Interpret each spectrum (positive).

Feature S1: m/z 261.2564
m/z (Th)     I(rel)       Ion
81.070       8.2          C6H9+
82.071       11.8
83.087       5.2          C6H11+
95.084       40.6         C7H11+
97.101       4.6          C7H13+
98.105       4.3
109.101      32.1         C8H13+
110.106      9.0
112.123      6.0
119.086      4.1          C9H11+
123.116      44.3         C9H15+
125.131      5.9          C9H17+
125.148      4.6
135.117      19.8         C10H15+
137.132      24.2         C10H17+
139.163      5.1
149.132      14.8         C11H17+
151.148      15.0         C11H19+
163.152      4.9
165.162      27.5         C12H21+
166.164      4.9
177.163      20.3         C13H21+
178.166      5.6
179.178      12.2         C13H23+
191.178      29.6         C14H23+
205.193      28.7         C15H25+
206.225      6.1
261.257      100.0        C19H33+ precursor
-> The ion is C19H33+. tR 7.6 min.

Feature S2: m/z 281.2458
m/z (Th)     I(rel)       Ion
83.085       14.3         C6H11+
93.073       6.4
95.085       10.2         C7H11+
97.103       32.1
111.116      23.4         C8H15+
119.086      10.9         C9H11+
125.098      8.0
125.131      8.9          C9H17+
133.106      8.9
139.111      13.8         C9H15O+
149.131      16.2         C11H17+
151.114      11.7
153.131      8.6
155.107      11.6         C9H15O2+
157.126      14.2
161.133      8.5
167.140      8.1
169.129      11.1
175.150      7.9
189.166      17.6
193.155      15.1
195.181      8.3
197.158      7.1
199.171      11.1         C12H23O2+
245.225      40.4         C18H29+
246.230      19.5
263.236      100.0        C18H31O+
264.243      26.2
-> The ion is C18H33O2+. Class: Fatty Acyls. tR 6.2 min.

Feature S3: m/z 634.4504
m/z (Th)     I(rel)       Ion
133.085      8.2          C6H13O3+
134.090      1.5
147.079      1.7          C10H11O+
149.094      1.1          C10H13O+
149.134      1.2          C11H17+
163.110      1.5          C11H15O+
165.091      1.4          C10H13O2+
177.116      4.9
178.117      1.6
191.110      1.3
206.139      1.1          C9H20NO4+
207.120      1.1          C9H19O5+
209.115      2.3          C12H17O3+
211.136      1.0
221.134      1.4          C17H17+
245.193      1.1
247.206      11.6         C17H27O+
248.207      3.0
265.164      2.1          C12H25O6+
273.219      1.2          C19H29O+
291.230      14.1         C19H31O2+
292.231      3.6
335.256      1.0          C21H35O3+
617.423      17.8         C33H61O10+
618.429      8.6
619.421      1.7
631.426      3.9
634.451      100.0        C33H64NO10+ precursor
-> The ion is C33H64NO10+. Class: Phenol ethers. tR 6.5 min.

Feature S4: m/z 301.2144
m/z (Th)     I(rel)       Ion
99.079       3.6          C6H11O+
107.088      2.4
109.101      7.6          C8H13+
117.069      7.1          C9H9+
131.084      10.4         C10H11+
133.100      41.1         C10H13+
134.104      10.2
147.116      7.7          C11H15+
149.133      2.5          C11H17+
159.116      41.0         C12H15+
160.118      4.3
171.115      3.6          C13H15+
173.132      56.2         C13H17+
174.135      4.9
185.134      9.8          C14H17+
187.146      3.1          C14H19+
193.120      8.6
199.149      4.0          C15H19+
211.148      2.9          C16H19+
213.160      4.0
241.161      4.5          C17H21O+
253.197      3.3          C19H25+
255.211      43.1         C19H27+
256.213      5.8
257.223      4.2          C19H29+
265.192      4.4          C20H25+
283.205      7.7          C20H27O+
301.214      100.0        C20H29O2+ precursor
-> The ion is C20H29O2+. Class: Prenol lipids. tR 6.5 min.

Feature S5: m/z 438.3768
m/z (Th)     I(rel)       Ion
89.061       3.8
103.084      4.8
131.105      3.9
133.087      24.8
175.137      4.9
189.172      4.5
191.177      3.5
195.121      4.9          C8H19O5+
203.180      3.9
213.172      5.2
213.216      7.0
219.169      5.4
227.173      3.5
229.160      4.4
239.112      5.9
239.149      100.0        C10H23O6+
240.150      17.1
240.191      3.7
241.151      6.0
281.191      4.0
380.812      4.3
405.323      3.6
409.336      4.8
416.192      4.2
419.330      8.3
421.357      11.1
422.362      6.3
438.377      9.7          C23H52NO6+ precursor
-> The ion is C23H52NO6+. Another ion of the same compound would help confirm this. tR 7.0 min.

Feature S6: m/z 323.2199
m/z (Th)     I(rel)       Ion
113.093      4.1
131.087      2.3
141.090      3.0          C8H13O2+
159.120      3.3
161.132      3.0          C12H17+
173.132      54.2         C13H17+
174.136      4.6
179.147      2.4
185.131      8.3
189.126      4.1          C13H17O+
193.111      2.4
199.148      2.4
241.164      2.2
241.197      10.2         C18H25+
245.186      2.3
259.205      72.1         C18H27O+
260.206      12.5
275.206      2.5
277.213      12.3         C18H29O2+
278.222      2.8
287.200      13.5         C19H27O2+
288.204      5.3
305.209      23.8         C19H29O3+
305.253      2.4
306.210      3.3
323.220      100.0        C19H31O4+ precursor
-> The ion is C19H31O4+. tR 4.8 min.

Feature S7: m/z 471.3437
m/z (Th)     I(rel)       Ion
89.064       10.6
121.067      12.8
135.116      12.4         C10H15+
159.115      10.4         C12H15+
173.134      23.3         C13H17+
175.147      17.2         C13H19+
179.139      11.0
187.145      12.8
189.162      18.1         C14H21+
201.162      74.1         C15H21+
202.168      11.0
203.183      19.0
207.174      23.3         C14H23O+
219.175      24.5         C15H23O+
229.191      9.0
235.167      13.5         C15H23O2+
237.183      10.7         C15H25O2+
247.172      9.8          C16H23O2+
261.184      19.6         C17H25O2+
262.185      11.4
327.231      10.1         C22H31O2+
359.203      10.0
377.325      8.9
395.320      8.9
407.331      29.2         C29H43O+
425.336      9.4          C29H45O2+
453.333      50.2         C30H45O3+
471.345      100.0        C30H47O4+ precursor
-> The ion is C30H47O4+. Class: Prenol lipids. tR 6.1 min.
Ranked candidates: euscaphic acid, CC1CCC2(C(=O)O)CCC3(C)C(=CCC4C5(C)CC(O)C(O)C(C)(C)C5CCC43C)C2C1(C)O as [M+H-H2O]+ (22%) | Gypsogenin, CC1(C)CCC2(C(=O)O)CCC3(C)C(=CCC4C5(C)CCC(O)C(C)(C=O)C5CCC43C)C2C1 as [M+H]+ (6%) | not listed (72%)

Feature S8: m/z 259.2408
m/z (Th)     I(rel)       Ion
93.073       1.6
97.100       4.0          C7H13+
107.086      1.6          C8H11+
109.100      5.7          C8H13+
123.113      1.8
125.131      2.4          C9H17+
133.102      2.8          C10H13+
135.114      4.7
149.134      2.7
163.150      11.5
164.149      1.9
175.148      1.7          C13H19+
177.164      38.4         C13H21+
178.167      6.3
189.162      22.0         C14H21+
190.166      3.4
203.180      8.9          C15H23+
259.241      100.0        C19H31+ precursor
-> The ion is C19H31+. tR 7.4 min.
Ranked candidates: 5alpha-Androstan-3beta-ol, CC12CCCC1C1CCC3CC(O)CCC3(C)C1CC2 as [M+H-H2O]+ (8%) | CCCC=CC=C(C)C=CC1=C(C)CCCC1(C)C as [M+H]+ (5%) | not listed (87%)

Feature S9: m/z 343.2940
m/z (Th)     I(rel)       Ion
240.231      100.0        C15H30NO+
241.235      15.4
343.295      26.2         C19H39N2O3+ precursor
-> The ion is C19H39N2O3+. Class: Carboxylic acids and derivatives. tR 4.7 min.

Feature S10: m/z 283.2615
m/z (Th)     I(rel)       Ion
85.102       15.1         C6H13+
97.065       15.6         C6H9O+
109.100      16.1         C8H13+
111.078      9.4          C7H11O+
111.116      8.9          C8H15+
115.077      8.2          C6H11O2+
121.105      12.1
125.094      9.0
125.133      9.6          C9H17+
129.089      11.7
135.118      15.3         C10H15+
139.110      16.0         C9H15O+
153.126      9.6          C10H17O+
163.146      28.8
167.144      12.8         C11H19O+
171.137      14.7         C10H19O2+
177.162      18.5
185.154      16.2         C11H21O2+
191.177      13.0
195.173      14.4         C13H23O+
199.168      9.7          C12H23O2+
224.202      9.4
227.198      11.0         C14H27O2+
247.240      48.0         C18H31+
248.246      8.0
265.252      100.0        C18H33O+
266.256      25.9
283.263      46.1         C18H35O2+ precursor
-> The ion is C18H35O2+. tR 7.8 min.

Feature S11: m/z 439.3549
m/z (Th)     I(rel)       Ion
81.069       5.7          C6H9+
95.085       5.2          C7H11+
107.087      6.2          C8H11+
109.101      37.7         C8H13+
111.118      3.8          C8H15+
123.118      9.2          C9H15+
149.134      6.1          C11H17+
161.129      4.7
173.129      6.2
175.145      6.7
177.167      4.9
181.122      3.9          C11H17O2+
187.150      4.5          C14H19+
201.162      4.5          C15H21+
203.181      17.0         C15H23+
215.178      7.6          C16H23+
217.193      8.2          C16H25+
227.196      4.3
229.196      4.6          C17H25+
231.209      4.1          C17H27+
243.207      5.0
287.203      4.1          C19H27O2+
327.234      4.2          C22H31O2+
357.276      4.4          C24H37O2+
383.297      4.5          C26H39O2+
421.302      5.1
423.327      4.9          C29H43O2+
439.355      100.0        C30H47O2+ precursor
-> The ion is C30H47O2+. tR 6.3 min.

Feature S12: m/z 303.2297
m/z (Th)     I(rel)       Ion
105.070      5.4          C8H9+
107.083      5.5
109.103      8.7
115.080      6.2
123.116      24.3         C9H15+
124.120      5.9
125.130      5.7
135.115      5.9
136.113      13.3
148.110      5.3
149.134      12.1         C11H17+
150.133      7.4
165.093      5.2          C10H13O2+
173.129      12.7
193.121      6.9          C12H17O2+
199.148      5.6          C15H19+
201.161      18.9
247.167      6.1          C16H23O2+
255.212      7.7          C19H27+
256.214      12.6
257.225      65.1         C19H29+
257.273      6.1
285.221      18.2         C20H29O+
287.206      5.7
301.146      7.1
301.215      28.9
301.286      6.0
303.231      100.0        C20H31O2+ precursor
-> The ion is C20H31O2+. Class: Prenol lipids. tR 5.4 min.

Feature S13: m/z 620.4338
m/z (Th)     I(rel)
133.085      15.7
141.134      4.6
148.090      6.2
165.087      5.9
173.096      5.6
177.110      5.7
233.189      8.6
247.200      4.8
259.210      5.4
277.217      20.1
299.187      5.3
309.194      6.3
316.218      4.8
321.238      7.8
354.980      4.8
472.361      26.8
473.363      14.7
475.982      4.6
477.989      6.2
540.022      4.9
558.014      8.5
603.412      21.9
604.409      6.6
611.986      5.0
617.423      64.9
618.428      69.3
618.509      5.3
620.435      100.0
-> No confident match or formula. tR 6.2 min.

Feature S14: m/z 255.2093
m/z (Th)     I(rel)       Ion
131.084      4.3          C10H11+
159.115      4.3          C12H15+
173.132      100.0        C13H17+
174.135      12.8
185.132      25.8         C14H17+
255.210      16.3         C19H27+ precursor
-> The ion is C19H27+. tR 6.5 min.
Ranked candidates: C=C1CCCC2(C)c3ccc(C(C)C)cc3CCC12 as [M+H]+ (30%) | 18-Norabieta-8,11,13-trien-4-ol, CC(C)c1ccc2c(c1)CCC1C(C)(O)CCCC21C as [M+H-H2O]+ (28%) | C=C1CCC(C)C2c3ccc(C(C)C)cc3CCC12 as [M+H]+ (6%) | CC1=CCC2(C)c3ccc(C(C)C)cc3CCC2C1 as [M+H]+ (5%) | not listed (31%)

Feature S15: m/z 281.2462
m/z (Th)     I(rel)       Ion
95.089       22.6
97.101       35.7         C7H13+
98.104       9.9
109.103      18.3
111.117      30.9         C8H15+
121.104      10.0
125.132      27.2         C9H17+
133.103      13.6
137.097      10.5         C9H13O+
137.129      10.3
139.111      14.2         C9H15O+
139.146      31.2         C10H19+
141.089      10.3         C8H13O2+
155.111      9.9
161.132      12.6
169.119      18.3
175.144      13.2
179.144      12.1         C12H19O+
185.151      15.0         C11H21O2+
197.160      11.6
207.172      14.6         C14H23O+
211.165      13.9
221.225      14.0         C16H29+
245.227      66.1         C18H29+
246.225      14.7
263.236      100.0        C18H31O+
264.242      31.1
281.247      38.1         C18H33O2+ precursor
-> The ion is C18H33O2+. Class: Fatty Acyls. tR 7.4 min.

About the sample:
Organism: Homo sapiens
Instrument: maXis
Preparation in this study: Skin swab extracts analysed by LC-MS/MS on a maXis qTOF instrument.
Material: skin swab extract
Title: skin swabs
MassIVE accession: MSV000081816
